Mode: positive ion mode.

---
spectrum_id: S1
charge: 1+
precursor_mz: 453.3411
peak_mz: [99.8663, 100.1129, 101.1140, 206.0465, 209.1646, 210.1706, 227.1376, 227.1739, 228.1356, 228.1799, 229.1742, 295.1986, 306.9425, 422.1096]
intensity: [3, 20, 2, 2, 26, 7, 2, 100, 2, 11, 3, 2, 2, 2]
ion: [null, "C6H14N+", null, null, "C12H21N2O+", null, null, "C12H23N2O2+", null, null, null, null, null, null]
Call: Composition C24H45N4O4+; not identified further. Estimated probability 0.91. tR 1.3 min.

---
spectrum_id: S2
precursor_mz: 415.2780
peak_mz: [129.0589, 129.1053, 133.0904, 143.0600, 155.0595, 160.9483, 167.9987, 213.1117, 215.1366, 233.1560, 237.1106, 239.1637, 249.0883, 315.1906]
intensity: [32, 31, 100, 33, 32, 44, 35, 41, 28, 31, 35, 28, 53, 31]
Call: Unassigned. tR 3.5 min.

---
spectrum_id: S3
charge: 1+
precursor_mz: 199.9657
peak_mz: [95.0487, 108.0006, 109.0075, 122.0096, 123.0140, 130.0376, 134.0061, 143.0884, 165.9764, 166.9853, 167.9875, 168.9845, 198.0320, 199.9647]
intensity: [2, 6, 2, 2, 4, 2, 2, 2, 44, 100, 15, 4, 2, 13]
ion: [null, null, null, null, null, null, null, null, "C7H4NS2+", null, null, null, null, "C7H6NS3+ precursor"]
Call: Ion C7H6NS3+, likely [M+H]+ of C7H5NS3; structure open. Estimated probability 1.00. tR 8.1 min.
Chance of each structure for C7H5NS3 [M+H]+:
- 2-(disulfanyl)-1,3-benzothiazole, SSc1nc2ccccc2s1 21%
- other 79%

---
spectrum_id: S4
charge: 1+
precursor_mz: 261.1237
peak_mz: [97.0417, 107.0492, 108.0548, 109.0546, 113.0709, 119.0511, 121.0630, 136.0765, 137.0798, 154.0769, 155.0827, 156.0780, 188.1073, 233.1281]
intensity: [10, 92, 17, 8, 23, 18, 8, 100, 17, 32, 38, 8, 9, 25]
ion: [null, "C7H7O+", null, null, "C5H9N2O+", null, null, "C8H10NO+", null, null, "C7H11N2O2+", null, "C12H14NO+", "C13H17N2O2+"]
Call: Level 3: C14H16N2O3 | [M+H]+ | cyclo(tyrosyl-prolyl) or isomer | O=C1C(Cc2ccc(O)cc2)N=C(O)C2CCCN12. Belongs to Carboxylic acids and derivatives. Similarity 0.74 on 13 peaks. tR 1.3 min.

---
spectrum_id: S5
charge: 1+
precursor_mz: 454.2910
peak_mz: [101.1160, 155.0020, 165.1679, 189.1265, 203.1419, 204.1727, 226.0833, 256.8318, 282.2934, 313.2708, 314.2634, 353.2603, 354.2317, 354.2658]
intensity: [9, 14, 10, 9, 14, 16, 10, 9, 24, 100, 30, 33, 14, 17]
ion: [null, null, null, "C13H17O+", "C14H19O+", null, "C7H17NO5P+", null, null, "C19H37O3+", null, null, null, "C20H36NO4+"]
Call: lysophosphatidylethanolamine; LPE 16:0; C21H44NO7P; [M+H]+. Branching and the place of the chain on the backbone are not determined. tR 5.9 min.

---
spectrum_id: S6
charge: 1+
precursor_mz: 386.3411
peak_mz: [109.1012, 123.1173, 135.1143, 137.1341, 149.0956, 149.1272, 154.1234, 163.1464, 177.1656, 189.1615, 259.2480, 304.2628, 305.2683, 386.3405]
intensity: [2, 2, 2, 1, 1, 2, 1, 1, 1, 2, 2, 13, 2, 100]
ion: ["C8H13+", "C9H15+", null, null, "C10H13O+", null, "C9H16NO+", null, null, null, null, "C20H34NO+", null, "C26H44NO+ precursor"]
Call: Composition C26H44NO+; not identified further. Estimated probability 0.98. tR 8.2 min.
Chance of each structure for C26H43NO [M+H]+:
- C=C1CCC2C(CC)(CCC3C(C)(C(=O)NC4CCCCC4)CCCC23C)C1 14%
- C=CC1(C)CCC2C(CCC3C(C)(C(=O)NC4CCCCC4)CCCC23C)C1 4%
- other 82%

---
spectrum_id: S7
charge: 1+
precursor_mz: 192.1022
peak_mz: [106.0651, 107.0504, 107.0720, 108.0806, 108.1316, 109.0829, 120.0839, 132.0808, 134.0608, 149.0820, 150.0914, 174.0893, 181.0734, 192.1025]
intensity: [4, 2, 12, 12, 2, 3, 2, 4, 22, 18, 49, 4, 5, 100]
ion: ["C7H8N+", null, null, "C7H10N+", null, null, null, "C9H10N+", "C8H8NO+", null, "C9H12NO+", null, null, "C11H14NO2+ precursor"]
Call: Composition C11H14NO2+; not identified further. Class: Pyridines and derivatives. Estimated probability 1.00. tR 2.4 min.

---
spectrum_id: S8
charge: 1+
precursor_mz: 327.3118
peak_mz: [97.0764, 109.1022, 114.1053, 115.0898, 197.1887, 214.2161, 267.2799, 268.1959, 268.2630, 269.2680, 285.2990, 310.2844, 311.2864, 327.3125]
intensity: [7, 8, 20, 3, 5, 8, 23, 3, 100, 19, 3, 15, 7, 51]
ion: ["C5H9N2+", "C8H13+", null, null, null, "C13H28NO+", "C17H35N2+", null, "C17H34NO+", null, null, "C18H36N3O+", null, "C18H39N4O+ precursor"]
Call: Level 3: related to the [M+H]+ ion of 1-(4-aminobutyl)guanidine dodecanoic acid, CCCCCCCCCCCC(=O)NCCCCN=C(N)N, with +CH2 (+14.0157 Da). 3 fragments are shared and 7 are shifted. Ion C18H39N4O+, neutral C18H38N4O. Likely change: one more CH2 (methylated form or homolog). Treat the relationship as a lead only. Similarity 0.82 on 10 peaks. tR 5.2 min.

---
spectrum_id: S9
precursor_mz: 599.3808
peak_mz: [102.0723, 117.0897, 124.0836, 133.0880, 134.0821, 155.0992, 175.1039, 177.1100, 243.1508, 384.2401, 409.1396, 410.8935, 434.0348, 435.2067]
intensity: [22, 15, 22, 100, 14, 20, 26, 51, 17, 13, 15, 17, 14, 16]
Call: Unknown. tR 3.8 min.

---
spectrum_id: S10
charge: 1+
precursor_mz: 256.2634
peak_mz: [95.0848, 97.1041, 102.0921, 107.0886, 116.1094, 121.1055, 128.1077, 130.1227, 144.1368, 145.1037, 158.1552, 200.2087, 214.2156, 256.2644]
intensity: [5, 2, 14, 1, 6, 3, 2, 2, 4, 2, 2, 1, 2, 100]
ion: ["C7H11+", null, "C5H12NO+", null, null, null, "C7H14NO+", "C7H16NO+", null, null, "C9H20NO+", null, "C13H28NO+", "C16H34NO+ precursor"]
Call: Composition C16H34NO+; not identified further. Estimated probability 0.96. tR 7.2 min.

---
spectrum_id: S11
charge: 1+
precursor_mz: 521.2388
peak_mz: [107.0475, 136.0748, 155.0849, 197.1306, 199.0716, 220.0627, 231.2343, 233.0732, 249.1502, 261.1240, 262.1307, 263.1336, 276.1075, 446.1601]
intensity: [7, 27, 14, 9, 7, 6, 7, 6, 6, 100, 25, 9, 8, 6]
ion: [null, "C8H10NO+", "C12H11+", null, "C8H11N2O4+", null, null, null, null, "C14H17N2O3+", null, null, null, "C26H24NO6+"]
Call: Composition C28H33N4O6+; not identified further. Estimated probability 1.00. tR 1.4 min.

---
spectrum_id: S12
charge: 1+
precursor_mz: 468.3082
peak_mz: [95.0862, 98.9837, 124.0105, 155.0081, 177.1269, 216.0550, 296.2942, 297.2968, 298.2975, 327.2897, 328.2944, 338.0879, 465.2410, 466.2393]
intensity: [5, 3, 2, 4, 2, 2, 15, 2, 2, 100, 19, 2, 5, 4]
ion: ["C7H11+", null, null, null, null, null, "C19H38NO+", null, null, "C20H39O3+", null, null, null, null]
Call: Lipid: LPE 17:0 (C22H46NO7P, [M+H]+). tR 6.2 min.

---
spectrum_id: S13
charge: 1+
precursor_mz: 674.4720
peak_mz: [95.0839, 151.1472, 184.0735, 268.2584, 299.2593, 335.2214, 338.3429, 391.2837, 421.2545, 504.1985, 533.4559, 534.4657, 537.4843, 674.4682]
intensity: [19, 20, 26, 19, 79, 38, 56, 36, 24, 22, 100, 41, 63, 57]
ion: [null, "C11H19+", "C5H15NO4P+", null, "C18H35O3+", "C20H31O4+", "C22H44NO+", "C24H39O4+", null, null, "C34H61O4+", "C30H65NO4P+", "C34H65O4+", "C36H69NO8P+ precursor"]
Call: Formula only (level 4): ion C36H69NO8P+; adduct uncertain. tR 8.7 min.

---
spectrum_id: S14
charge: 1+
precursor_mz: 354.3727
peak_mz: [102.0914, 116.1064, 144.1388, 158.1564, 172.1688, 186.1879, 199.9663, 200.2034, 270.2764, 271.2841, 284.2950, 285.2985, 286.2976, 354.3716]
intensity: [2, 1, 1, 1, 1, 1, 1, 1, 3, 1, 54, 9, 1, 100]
ion: [null, null, null, null, null, null, null, null, null, null, "C18H38NO+", null, null, "C23H48NO+ precursor"]
Call: Ion C23H48NO+, likely [M+H]+ of C23H47NO; structure open. Estimated probability 0.97. tR 8.7 min.

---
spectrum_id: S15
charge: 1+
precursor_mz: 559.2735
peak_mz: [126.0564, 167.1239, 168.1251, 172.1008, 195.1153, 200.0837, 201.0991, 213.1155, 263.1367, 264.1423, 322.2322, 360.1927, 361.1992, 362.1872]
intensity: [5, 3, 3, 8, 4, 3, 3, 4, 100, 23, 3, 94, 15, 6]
ion: [null, null, null, null, "C15H15+", null, null, null, null, null, null, null, null, null]
Call: Ion C28H39N4O8+, likely [M+H]+ of C28H38N4O8; structure open. Estimated probability 0.96. tR 3.7 min.
Chance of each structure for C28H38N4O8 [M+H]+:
- CC(C)C(NC(=O)CCC(=O)O)C(=O)N1CCCC1C(=O)N1CCCC1C(=O)NC(Cc1ccccc1)C(=O)O (in silico) 14%
- other 86%

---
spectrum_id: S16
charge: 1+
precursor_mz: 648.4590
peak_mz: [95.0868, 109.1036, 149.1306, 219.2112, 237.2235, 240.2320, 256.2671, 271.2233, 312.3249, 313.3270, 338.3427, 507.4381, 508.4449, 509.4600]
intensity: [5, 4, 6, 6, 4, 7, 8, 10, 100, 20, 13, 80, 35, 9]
ion: ["C7H11+", null, null, "C16H27+", null, "C15H30NO+", null, null, "C20H42NO+", null, "C22H44NO+", "C32H59O4+", "C28H63NO4P+", "C32H61O4+"]
Call: Fragments are those of a phosphatidylethanolamine. Mass fits PE 29:1, C34H66NO8P, as [M+H]+. Only the total of carbons and double bonds is known. tR 8.5 min.

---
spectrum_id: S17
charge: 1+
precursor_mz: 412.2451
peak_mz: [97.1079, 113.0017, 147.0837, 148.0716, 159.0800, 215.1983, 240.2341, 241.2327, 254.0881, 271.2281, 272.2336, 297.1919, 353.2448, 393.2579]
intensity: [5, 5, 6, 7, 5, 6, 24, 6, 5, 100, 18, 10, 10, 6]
ion: [null, null, null, null, "C11H11O+", null, "C15H30NO+", null, null, "C16H31O3+", null, null, "C17H38O5P+", null]
Call: [M+H]+ of LPE 13:0, C18H38NO7P (rule-based lipid annotation). Branching and the place of the chain on the backbone are not determined. tR 5.1 min.

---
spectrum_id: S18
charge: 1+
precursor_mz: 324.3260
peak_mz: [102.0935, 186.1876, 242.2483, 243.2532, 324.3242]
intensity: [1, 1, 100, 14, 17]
ion: [null, null, "C15H32NO+", null, "C21H42NO+ precursor"]
Call: Ion C21H42NO+, likely [M+H]+ of C21H41NO; structure open. Estimated probability 0.96. tR 7.9 min.
Chance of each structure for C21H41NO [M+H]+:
- CCCCCCCCCCCCCCC(=O)NC1CCCCC1 (in silico) 10%
- other 90%

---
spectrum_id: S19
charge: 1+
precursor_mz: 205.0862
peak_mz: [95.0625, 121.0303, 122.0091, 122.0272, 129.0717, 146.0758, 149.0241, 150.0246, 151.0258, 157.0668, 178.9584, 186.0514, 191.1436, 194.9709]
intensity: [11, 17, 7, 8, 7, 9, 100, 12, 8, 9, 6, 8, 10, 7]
ion: [null, null, null, null, null, null, "C8H5O3+", null, null, null, null, null, null, null]
Call: Composition C12H13O3+; not identified further. Estimated probability 0.94. tR 6.5 min.

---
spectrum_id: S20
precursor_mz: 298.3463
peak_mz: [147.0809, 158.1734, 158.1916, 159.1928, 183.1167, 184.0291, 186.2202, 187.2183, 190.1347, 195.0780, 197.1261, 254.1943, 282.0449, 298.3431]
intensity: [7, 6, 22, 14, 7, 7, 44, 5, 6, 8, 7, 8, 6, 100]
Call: Unknown. tR 6.3 min.

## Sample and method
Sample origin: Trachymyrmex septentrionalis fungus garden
Instrument: maXis
Sample: material: fungus garden; method: reverse phase C18, ESI positive, maXis Q-TOF; latitude and longitude as deposited: 33.01 N, 81.90 W; extract: dichloromethane-methanol 2:1
Title: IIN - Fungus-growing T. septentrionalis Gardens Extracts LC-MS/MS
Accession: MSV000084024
